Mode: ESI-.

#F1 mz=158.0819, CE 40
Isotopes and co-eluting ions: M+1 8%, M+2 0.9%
strong (>30%): 158.082 [precursor]
medium (5-30%): 114.092 [C6H12NO-] 116.071 [C5H10NO2-]
weak (<5%): 130.086 [C6H12NO2-] 57.974 155.884
Assignment: The ion is C7H12NO3-. Estimated probability 1.00. Elutes at 13 s.

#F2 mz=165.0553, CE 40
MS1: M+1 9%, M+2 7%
strong (>30%): 147.044 [C9H7O2-] 165.056 [precursor] 119.049 [C8H7O-]
medium (5-30%): 72.993 [C2HO3-] 96.958 121.065 [C8H9O-] 148.048 122.893
Assignment: The ion is C9H9O3-. Estimated probability 1.00. Elutes at 12 s.

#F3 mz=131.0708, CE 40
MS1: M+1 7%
strong (>30%): 131.070 [precursor] 85.065 [C5H9O-]
medium (5-30%): 87.044 [C4H7O2-] 85.028 [C4H5O2-] 69.034 [C4H5O-]
weak (<5%): 127.091
Assignment: The ion is C6H11O3-. Estimated probability 1.00. Elutes at 14 s.

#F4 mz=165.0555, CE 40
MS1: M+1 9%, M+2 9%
strong (>30%): 147.045 [C9H7O2-] 165.055 [precursor] 119.050 [C8H7O-]
medium (5-30%): 72.992 [C2HO3-] 121.066 96.958 148.048 147.892 122.894 91.054 [C7H7- from *Cc1ccccc1]
Assignment: Putatively 3-phenyllactic acid (C9H10O3, [M-H]-): O=C(O)C(O)Cc1ccccc1. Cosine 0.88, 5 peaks. Elutes at 15 s.

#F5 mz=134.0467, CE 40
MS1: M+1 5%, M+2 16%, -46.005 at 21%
strong (>30%): 134.047 [precursor]
medium (5-30%): 107.035 [C4H3N4-]
weak (<5%): 92.024 [C4H2N3-] 119.981
Assignment: The ion is C5H4N5-. Estimated probability 1.00. Elutes at 15 s.

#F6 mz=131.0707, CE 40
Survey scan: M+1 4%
strong (>30%): 131.071 [precursor] 85.065 [C5H9O-]
medium (5-30%): 87.044 [C4H7O2-] 85.028 [C4H5O2-] 69.034 [C4H5O-]
weak (<5%): 85.120
Assignment: The ion is C6H11O3-. Estimated probability 1.00. Elutes at 17 s.

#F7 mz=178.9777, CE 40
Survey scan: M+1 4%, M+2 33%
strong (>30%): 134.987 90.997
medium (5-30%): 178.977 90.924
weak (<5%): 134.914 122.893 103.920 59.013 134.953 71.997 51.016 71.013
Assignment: Unknown. Elutes at 17 s.

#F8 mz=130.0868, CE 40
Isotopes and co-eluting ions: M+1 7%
strong (>30%): 130.086 [precursor]
medium (5-30%): 88.040 [C3H6NO2-]
weak (<5%): 86.060 [C4H8NO-]
Assignment: The ion is C6H12NO2-. Likely class: Carboxylic acids and derivatives. Estimated probability 1.00. Elutes at 13 s.

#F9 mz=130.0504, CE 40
strong (>30%): 88.039 [C3H6NO2-]
medium (5-30%): 86.060 [C4H8NO-] 66.999
Assignment: C5H8NO3-; most likely C5H9NO3 as [M-H]-. No structure assigned. Estimated probability 0.95. Elutes at 9 s.
Structure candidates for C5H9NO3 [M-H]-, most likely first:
  0.16 N-acetylalanine, CC(=O)NC(C)C(=O)O
  0.06 N-Acetyl-beta-alanine, CC(=O)NCCC(=O)O
  0.05 2-[acetyl(methyl)amino]acetic acid, CC(=O)N(C)CC(=O)O
  0.73 not listed

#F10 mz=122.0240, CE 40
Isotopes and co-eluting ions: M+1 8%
strong (>30%): 122.023 [precursor] 94.029 [C5H4NO-]
medium (5-30%): 85.929
weak (<5%): 78.034 [C5H4N-] 103.938
Assignment: C6H4NO2-; most likely C6H5NO2 as [M-H]-. No structure assigned. Estimated probability 0.98. Elutes at 17 s.
Structure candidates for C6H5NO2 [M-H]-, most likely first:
  0.24 Isonicotinic acid, O=C(O)c1ccncc1
  0.10 nicotinic acid, O=C(O)c1cccnc1
  0.10 1,4-dihydrofuro[3,4-b]pyrrol-6-one, O=C1OCc2cc[nH]c21
  0.06 2-hydroxy-4-iminocyclohexa-2,5-dien-1-one, N=C1C=CC(=O)C(O)=C1
  0.05 1H-pyrrole-2,5-dicarbaldehyde, O=Cc1ccc(C=O)[nH]1
  0.45 not listed

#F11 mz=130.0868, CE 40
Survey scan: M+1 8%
strong (>30%): 130.086 [precursor]
medium (5-30%): 88.039 [C3H6NO2-]
weak (<5%): 86.060 [C4H8NO-] 112.041
Assignment: The ion is C6H12NO2-. Likely class: Carboxylic acids and derivatives. Estimated probability 1.00. Elutes at 16 s.

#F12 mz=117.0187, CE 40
strong (>30%): 73.029 [C3H5O2-] 99.925 117.018 [precursor]
medium (5-30%): 71.049 99.008 [C4H3O3-] 98.928
weak (<5%): 51.910
Assignment: The ion is C4H5O4-. Estimated probability 1.00. Elutes at 15 s.

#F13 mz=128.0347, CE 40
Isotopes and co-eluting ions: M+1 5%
strong (>30%): 128.034 [precursor]
weak (<5%): 82.029 [C4H4NO-] 84.044 [C4H6NO-]
Assignment: The ion is C5H6NO3-. Estimated probability 1.00. Elutes at 10 s.

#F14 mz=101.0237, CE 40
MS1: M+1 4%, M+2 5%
strong (>30%): 73.029 [C3H5O2-] 101.024 [precursor] 59.013 [C2H3O2-]
medium (5-30%): 71.013 [C3H3O2-] 85.929 57.033 [C3H5O-] 58.005
weak (<5%): 55.018 56.962 61.947
Assignment: The ion is C4H5O3-. Estimated probability 0.91. Elutes at 13 s.

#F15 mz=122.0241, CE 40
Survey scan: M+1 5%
strong (>30%): 122.023 [precursor] 94.029 [C5H4NO-]
weak (<5%): 85.928 103.939 78.033 [C5H4N-] 103.907
Assignment: C6H4NO2-; most likely C6H5NO2 as [M-H]-. No structure assigned. Estimated probability 0.97. Elutes at 11 s.
Structure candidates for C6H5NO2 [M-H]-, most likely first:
  0.24 Isonicotinic acid, O=C(O)c1ccncc1
  0.10 nicotinic acid, O=C(O)c1cccnc1
  0.10 1,4-dihydrofuro[3,4-b]pyrrol-6-one, O=C1OCc2cc[nH]c21
  0.06 2-hydroxy-4-iminocyclohexa-2,5-dien-1-one, N=C1C=CC(=O)C(O)=C1
  0.05 1H-pyrrole-2,5-dicarbaldehyde, O=Cc1ccc(C=O)[nH]1
  0.45 not listed

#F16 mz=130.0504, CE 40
strong (>30%): 88.039 [C3H6NO2-]
medium (5-30%): 86.060 [C4H8NO-] 94.909
Assignment: C5H8NO3-; most likely C5H9NO3 as [M-H]-. No structure assigned. Likely class: Carboxylic acids and derivatives. Estimated probability 0.98. Elutes at 14 s.
Structure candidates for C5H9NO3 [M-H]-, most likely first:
  0.34 N-acetylalanine, CC(=O)NC(C)C(=O)O
  0.04 2-[acetyl(methyl)amino]acetic acid, CC(=O)N(C)CC(=O)O
  0.62 not listed

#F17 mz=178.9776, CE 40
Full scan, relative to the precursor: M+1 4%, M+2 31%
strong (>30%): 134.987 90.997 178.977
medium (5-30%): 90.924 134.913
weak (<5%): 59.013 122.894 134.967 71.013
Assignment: Not annotated. Elutes at 13 s.

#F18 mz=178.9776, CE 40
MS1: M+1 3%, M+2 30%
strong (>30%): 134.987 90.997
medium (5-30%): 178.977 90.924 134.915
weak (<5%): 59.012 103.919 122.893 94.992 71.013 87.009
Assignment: Not annotated. Elutes at 10 s.

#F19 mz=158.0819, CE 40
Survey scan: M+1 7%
strong (>30%): 158.082 [precursor]
medium (5-30%): 114.092 [C6H12NO-] 116.071 [C5H10NO2-]
weak (<5%): 130.087 [C6H12NO2-]
Assignment: The ion is C7H12NO3-. Estimated probability 1.00. Elutes at 10 s.

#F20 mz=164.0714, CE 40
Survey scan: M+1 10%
strong (>30%): 147.044 [C9H7O2-] 164.071 [precursor] 61.987
medium (5-30%): 72.008 [C2H2NO2-] 120.044 [C7H6NO-] 87.924 93.033 [C6H5O-]
weak (<5%): 91.055 [C7H7-]
Assignment: The ion is C9H10NO2-. Likely class: Carboxylic acids and derivatives. Estimated probability 0.98. Elutes at 15 s.

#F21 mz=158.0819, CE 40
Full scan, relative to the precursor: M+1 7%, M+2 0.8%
strong (>30%): 158.082 [precursor]
medium (5-30%): 114.091 [C6H12NO-] 116.071 [C5H10NO2-]
weak (<5%): 130.086 [C6H12NO2-] 57.975 125.873 111.938 116.053
Assignment: The ion is C7H12NO3-. Likely class: Carboxylic acids and derivatives. Estimated probability 1.00. Elutes at 17 s.

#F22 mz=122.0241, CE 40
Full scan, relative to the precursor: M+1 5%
strong (>30%): 122.023 [precursor] 94.029 [C5H4NO-]
medium (5-30%): 85.929
weak (<5%): 78.034 [C5H4N-] 103.939
Assignment: C6H4NO2-; most likely C6H5NO2 as [M-H]-. No structure assigned. Estimated probability 0.98. Elutes at 14 s.
Structure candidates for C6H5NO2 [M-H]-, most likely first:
  0.24 Isonicotinic acid, O=C(O)c1ccncc1
  0.10 nicotinic acid, O=C(O)c1cccnc1
  0.10 1,4-dihydrofuro[3,4-b]pyrrol-6-one, O=C1OCc2cc[nH]c21
  0.06 2-hydroxy-4-iminocyclohexa-2,5-dien-1-one, N=C1C=CC(=O)C(O)=C1
  0.05 1H-pyrrole-2,5-dicarbaldehyde, O=Cc1ccc(C=O)[nH]1
  0.45 not listed

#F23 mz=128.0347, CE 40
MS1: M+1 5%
strong (>30%): 128.034 [precursor]
weak (<5%): 84.044 [C4H6NO-] 82.029 [C4H4NO-] 80.062
Assignment: The ion is C5H6NO3-. Estimated probability 1.00. Elutes at 13 s.

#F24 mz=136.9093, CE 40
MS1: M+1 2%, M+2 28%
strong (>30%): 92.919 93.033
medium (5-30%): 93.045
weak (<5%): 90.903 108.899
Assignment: Not annotated. Elutes at 11 s.

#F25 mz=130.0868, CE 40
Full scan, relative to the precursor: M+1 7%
strong (>30%): 130.086 [precursor]
medium (5-30%): 88.040 [C3H6NO2-]
weak (<5%): 86.060 [C4H8NO-] 112.039
Assignment: The ion is C6H12NO2-. Likely class: Carboxylic acids and derivatives. Estimated probability 1.00. Elutes at 20 s.

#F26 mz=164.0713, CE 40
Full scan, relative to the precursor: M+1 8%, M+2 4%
strong (>30%): 147.044 [C9H7O2-] 164.071 [precursor] 61.987
medium (5-30%): 72.008 [C2H2NO2-] 87.925 120.045 [C7H6NO-] 93.033 [C6H5O-] 103.919 92.048 [C6H6N-]
Assignment: The ion is C9H10NO2-. Likely class: Carboxylic acids and derivatives. Estimated probability 0.98. Elutes at 19 s.

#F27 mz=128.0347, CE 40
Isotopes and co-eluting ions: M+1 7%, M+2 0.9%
strong (>30%): 128.034 [precursor]
weak (<5%): 82.028 [C4H4NO-] 84.044 [C4H6NO-]
Assignment: The ion is C5H6NO3-. Likely class: Carboxylic acids and derivatives. Estimated probability 1.00. Elutes at 20 s.

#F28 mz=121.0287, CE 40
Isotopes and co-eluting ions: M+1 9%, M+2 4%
strong (>30%): 121.028 [precursor]
weak (<5%): 93.034 [C6H5O-] 92.025 87.873
Assignment: C7H5O2-; most likely C7H6O2 as [M-H]-. No structure assigned. Estimated probability 0.92. Elutes at 17 s.
Structure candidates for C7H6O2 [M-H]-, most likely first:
  0.30 2-Hydroxybenzaldehyde, O=Cc1ccccc1O
  0.10 4-hydroxybenzaldehyde, O=Cc1ccc(O)cc1
  0.07 3-Hydroxybenzaldehyde, O=Cc1cccc(O)c1
  0.53 not listed

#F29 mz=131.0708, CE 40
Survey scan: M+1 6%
strong (>30%): 85.065 [C5H9O-] 131.071 [precursor]
medium (5-30%): 87.045 [C4H7O2-] 85.029 [C4H5O2-] 69.034 [C4H5O-]
weak (<5%): 117.142
Assignment: The ion is C6H11O3-. Estimated probability 1.00. Elutes at 11 s.

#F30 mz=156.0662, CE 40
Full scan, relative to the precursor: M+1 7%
strong (>30%): 156.064 [precursor] 82.065 [C5H8N-]
medium (5-30%): 57.975 113.060 [C6H9O2-]
Assignment: C7H10NO3-; most likely C7H11NO3 as [M-H]-. No structure assigned. Likely class: Carboxylic acids and derivatives. Estimated probability 0.98. Elutes at 9 s.
Structure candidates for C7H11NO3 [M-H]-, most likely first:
  0.21 4-(2-methylpropyl)-1,3-oxazolidine-2,5-dione, CC(C)CC1NC(=O)OC1=O
  0.07 4-butan-2-yl-1,3-oxazolidine-2,5-dione, CCC(C)C1NC(=O)OC1=O
  0.04 2-isocyanato-4-methylpentanoic acid, CC(C)CC(N=C=O)C(=O)O
  0.68 not listed

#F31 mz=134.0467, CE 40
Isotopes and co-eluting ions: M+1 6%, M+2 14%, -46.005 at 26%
strong (>30%): 134.046 [precursor]
medium (5-30%): 107.035 [C4H3N4-]
weak (<5%): 92.024 [C4H2N3-] 93.953
Assignment: The ion is C5H4N5-. Estimated probability 1.00. Elutes at 18 s.

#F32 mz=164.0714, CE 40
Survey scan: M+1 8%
strong (>30%): 147.044 [C9H7O2-] 164.070 [precursor] 61.987
medium (5-30%): 72.008 [C2H2NO2-] 87.925 120.044 [C7H6NO-] 93.033 [C6H5O-] 136.040 [C7H6NO2-] 57.955
weak (<5%): 53.023
Assignment: The ion is C9H10NO2-. Likely class: Carboxylic acids and derivatives. Estimated probability 0.98. Elutes at 12 s.

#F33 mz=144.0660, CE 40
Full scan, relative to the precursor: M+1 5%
strong (>30%): 144.065 [precursor] 100.076 [C5H10NO-]
medium (5-30%): 102.056 [C4H8NO2-]
Assignment: C6H10NO3-; most likely C6H11NO3 as [M-H]-. No structure assigned. Estimated probability 0.97. Elutes at 18 s.
